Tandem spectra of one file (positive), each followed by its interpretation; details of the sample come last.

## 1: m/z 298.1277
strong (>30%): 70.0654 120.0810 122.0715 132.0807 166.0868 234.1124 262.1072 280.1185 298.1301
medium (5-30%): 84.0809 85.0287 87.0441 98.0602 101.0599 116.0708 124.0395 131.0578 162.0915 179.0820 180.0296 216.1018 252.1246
Ion C14H20NO6+, likely [M+H]+ of C14H19NO6; structure open. Confidence 0.93. RT = 0.5 min.
Structure candidates for C14H19NO6 [M+H]+, most likely first: O=C(O)C(Cc1ccccc1)NCC1(O)OCC(O)C1O, p=0.15; O=C(O)C(Cc1ccccc1)NCC(=O)C(O)C(O)CO, p=0.13; something else, p=0.72
Fragment ions: 70.0654 = C4H8N+; 84.0809 = C5H10N+; 85.0287 = C4H5O2+; 87.0441 = C4H7O2+; 98.0602 = C5H8NO+; 101.0599 = C5H9O2+; 116.0708 = C5H10NO2+; 120.0810 = C8H10N+; 124.0395 = C6H6NO2+; 132.0807 = C9H10N+; 162.0915 = C10H12NO+; 166.0868 = C9H12NO2+; 180.0296 = C8H6NO4+; 216.1018 = C13H14NO2+ (CH6O4 lost); 234.1124 = C13H16NO3+ (CH2O2 + H2O lost); 262.1072 = C14H16NO4+ (2 H2O lost); 280.1185 = C14H18NO5+ (H2O lost); 298.1301 = C14H20NO6+ (precursor)

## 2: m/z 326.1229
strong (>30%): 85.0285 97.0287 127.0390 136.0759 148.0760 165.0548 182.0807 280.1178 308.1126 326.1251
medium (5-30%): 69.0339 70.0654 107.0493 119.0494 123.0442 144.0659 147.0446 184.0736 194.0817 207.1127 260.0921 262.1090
Ion formula probably C15H20NO7+. Class: Carboxylic acids and derivatives. Confidence 0.89. RT = 0.4 min.
Structure candidates for C15H21NO8 [M+H-H2O]+, most likely first: N-Fructosyl tyrosine, O=C(O)C(Cc1ccc(O)cc1)NCC1(O)OC(CO)C(O)C1O, p=0.10; O=C(O)C(Cc1ccc(O)cc1)NC1(CO)OC(CO)C(O)C1O, p=0.06; N-(1-deoxy-fructopyranos-1-yl)-tyrosine betaine, O=C(O)C(Cc1ccc(O)cc1)NCC1(O)OCC(O)C(O)C1O, p=0.04; something else, p=0.80
Fragment ions: 69.0339 = C4H5O+; 70.0654 = C4H8N+; 85.0285 = C4H5O2+; 97.0287 = C5H5O2+; 107.0493 = C7H7O+; 119.0494 = C8H7O+; 123.0442 = C7H7O2+; 127.0390 = C6H7O3+; 136.0759 = C8H10NO+; 144.0659 = C6H10NO3+; 147.0446 = C9H7O2+; 148.0760 = C9H10NO+; 165.0548 = C9H9O3+; 182.0807 = C9H12NO3+; 184.0736 = C9H12O4+•; 194.0817 = C10H12NO3+; 260.0921 = C14H14NO4+ (CH6O3 lost); 280.1178 = C14H18NO5+ (CH2O2 lost); 308.1126 = C15H18NO6+ (H2O lost); 326.1251 = C15H20NO7+ (precursor)

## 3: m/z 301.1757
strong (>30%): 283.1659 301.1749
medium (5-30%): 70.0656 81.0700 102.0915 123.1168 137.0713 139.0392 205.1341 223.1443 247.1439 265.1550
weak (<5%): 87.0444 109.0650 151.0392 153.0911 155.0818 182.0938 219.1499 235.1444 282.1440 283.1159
Ion formula C14H25N2O5+; adduct and structure open. Confidence 0.94. RT = 0.6 min.
Fragment ions: 70.0656 = C4H8N+; 81.0700 = C6H9+; 87.0444 = C4H7O2+; 102.0915 = C5H12NO+; 109.0650 = C7H9O+; 123.1168 = C9H15+; 137.0713 = C7H9N2O+; 139.0392 = C7H7O3+; 151.0392 = C8H7O3+; 153.0911 = C9H13O2+; 155.0818 = C7H11N2O2+; 205.1341 = C12H17N2O+ (C2H8O4 lost); 219.1499 = C13H19N2O+ (CH6O4 lost); 223.1443 = C12H19N2O2+ (C2H6O3 lost); 235.1444 = C13H19N2O2+ (CH6O3 lost); 247.1439 = C14H19N2O2+ (3 H2O lost); 265.1550 = C14H21N2O3+ (2 H2O lost); 283.1659 = C14H23N2O4+ (H2O lost); 301.1749 = C14H25N2O5+ (precursor)

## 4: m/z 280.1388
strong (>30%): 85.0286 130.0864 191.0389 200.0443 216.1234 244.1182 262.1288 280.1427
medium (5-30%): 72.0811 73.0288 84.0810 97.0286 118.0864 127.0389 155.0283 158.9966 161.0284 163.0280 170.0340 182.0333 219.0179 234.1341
Ion formula C11H22NO7+; adduct and structure open. Confidence 0.98. RT = 0.3 min.
Structure candidates for C11H21NO7 [M+H]+, most likely first: CC(C)C(N)C(=O)OCC(=O)C(O)C(O)C(O)CO, p=0.15; CC(C)C(NCC(=O)C(O)C(O)C(O)CO)C(=O)O, p=0.10; N-(1-Deoxy-1-fructosyl)valine, CC(C)C(NCC1(O)OC(CO)C(O)C1O)C(=O)O, p=0.07; N-(1-deoxy-fructopyranos-1-yl)-valine betaine, CC(C)C(NCC1(O)OCC(O)C(O)C1O)C(=O)O, p=0.04; something else, p=0.64
Fragment ions: 72.0811 = C4H10N+; 73.0288 = C3H5O2+; 84.0810 = C5H10N+; 85.0286 = C4H5O2+; 97.0286 = C5H5O2+; 118.0864 = C5H12NO2+; 127.0389 = C6H7O3+; 130.0864 = C6H12NO2+; 216.1234 = C10H18NO4+ (CH2O2 + H2O lost); 234.1341 = C10H20NO5+ (CH2O2 lost); 244.1182 = C11H18NO5+ (2 H2O lost); 262.1288 = C11H20NO6+ (H2O lost); 280.1427 = C11H22NO7+ (precursor)

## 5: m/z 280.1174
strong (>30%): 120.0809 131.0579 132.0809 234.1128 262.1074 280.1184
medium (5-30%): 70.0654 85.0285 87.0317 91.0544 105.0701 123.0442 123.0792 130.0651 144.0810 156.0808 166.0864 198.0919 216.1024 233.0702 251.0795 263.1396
Ion formula C14H18NO5+; adduct and structure open. Confidence 0.99. RT = 0.5 min.
Fragment ions: 70.0654 = C4H8N+; 85.0285 = C4H5O2+; 91.0544 = C7H7+; 105.0701 = C8H9+; 120.0809 = C8H10N+; 123.0442 = C7H7O2+; 130.0651 = C9H8N+; 132.0809 = C9H10N+; 144.0810 = C10H10N+; 156.0808 = C11H10N+; 166.0864 = C9H12NO2+; 198.0919 = C13H12NO+ (CH6O4 lost); 216.1024 = C13H14NO2+ (CH2O2 + H2O lost); 234.1128 = C13H16NO3+ (CH2O2 lost); 262.1074 = C14H16NO4+ (H2O lost); 280.1184 = C14H18NO5+ (precursor)

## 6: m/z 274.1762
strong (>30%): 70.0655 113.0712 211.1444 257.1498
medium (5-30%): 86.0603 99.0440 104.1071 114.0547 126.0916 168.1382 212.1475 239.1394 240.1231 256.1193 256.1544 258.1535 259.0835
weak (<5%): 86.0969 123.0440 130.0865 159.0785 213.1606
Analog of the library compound (CC(C)CC(NC(CCCNC(N)=O)C(=O)O)C(=O)O); mass difference -15.9949, -O. So [M+H]+ of C12H23N3O4. The formula is firmer than the structure. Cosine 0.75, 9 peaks. RT = 0.6 min.
Fragment ions: 70.0655 = C4H8N+; 86.0969 = C5H12N+; 113.0712 = C5H9N2O+; 114.0547 = C5H8NO2+; 168.1382 = C10H18NO+; 211.1444 = C11H19N2O2+ (CH5NO2 lost); 213.1606 = C11H21N2O2+ (CH3NO2 lost); 239.1394 = C12H19N2O3+ (H2O + NH3 lost); 257.1498 = C12H21N2O4+ (NH3 lost)

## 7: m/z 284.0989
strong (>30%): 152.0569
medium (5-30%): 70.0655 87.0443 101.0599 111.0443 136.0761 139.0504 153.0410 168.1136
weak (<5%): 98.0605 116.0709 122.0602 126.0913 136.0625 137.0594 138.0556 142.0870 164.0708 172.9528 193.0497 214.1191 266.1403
Ion formula probably C10H14N5O5+. Confidence 0.83. RT = 0.4 min.
Structure candidates for C10H13N5O5 [M+H]+, most likely first: Crotonoside, Nc1nc(O)nc2c1ncn2C1OC(CO)C(O)C1O, p=0.13; Guanosine, Nc1nc2c(ncn2C2OC(CO)C(O)C2O)c(=O)[nH]1, p=0.07; something else, p=0.80
Fragment ions: 70.0655 = C4H8N+; 87.0443 = C4H7O2+; 101.0599 = C5H9O2+; 111.0443 = C6H7O2+; 116.0709 = C5H10NO2+; 122.0602 = C7H8NO+; 136.0625 = C5H6N5+; 136.0761 = C8H10NO+; 139.0504 = C6H7N2O2+; 152.0569 = C5H6N5O+; 153.0410 = C5H5N4O2+; 168.1136 = C8H14N3O+

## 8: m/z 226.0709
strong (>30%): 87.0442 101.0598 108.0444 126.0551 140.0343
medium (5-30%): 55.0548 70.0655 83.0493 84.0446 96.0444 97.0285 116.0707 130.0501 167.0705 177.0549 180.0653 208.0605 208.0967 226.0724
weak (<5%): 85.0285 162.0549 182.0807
Ion formula C10H12NO5+; adduct and structure open. Confidence 0.99. RT = 0.3 min.
Fragment ions: 55.0548 = C4H7+; 70.0655 = C4H8N+; 83.0493 = C5H7O+; 84.0446 = C4H6NO+; 85.0285 = C4H5O2+; 87.0442 = C4H7O2+; 96.0444 = C5H6NO+; 97.0285 = C5H5O2+; 101.0598 = C5H9O2+; 108.0444 = C6H6NO+; 126.0551 = C6H8NO2+; 130.0501 = C5H8NO3+ (C5H4O2 lost); 140.0343 = C6H6NO3+ (C4H6O2 lost); 162.0549 = C9H8NO2+ (CH2O2 + H2O lost); 167.0705 = C9H11O3+ (CHNO2 lost); 180.0653 = C9H10NO3+ (CH2O2 lost); 182.0807 = C9H12NO3+ (CO2 lost); 208.0605 = C10H10NO4+ (H2O lost); 226.0724 = C10H12NO5+ (precursor)

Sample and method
Species: Homo sapiens
Mass spectrometer: Q Exactive
Preparation in this study: Swabs extracted with 100% water, 50% or 90% ethanol, or 50% or 90% methanol; C18 reversed-phase UHPLC, Q Exactive, positive mode LC-MS/MS.
Study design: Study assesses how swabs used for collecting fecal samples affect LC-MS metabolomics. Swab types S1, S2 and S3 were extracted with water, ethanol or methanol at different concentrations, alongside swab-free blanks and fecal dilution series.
This injection: swab type: S3; material: feces; method: C18 RP-UHPLC Q Exactive positive; extract: 90% methanol
Title: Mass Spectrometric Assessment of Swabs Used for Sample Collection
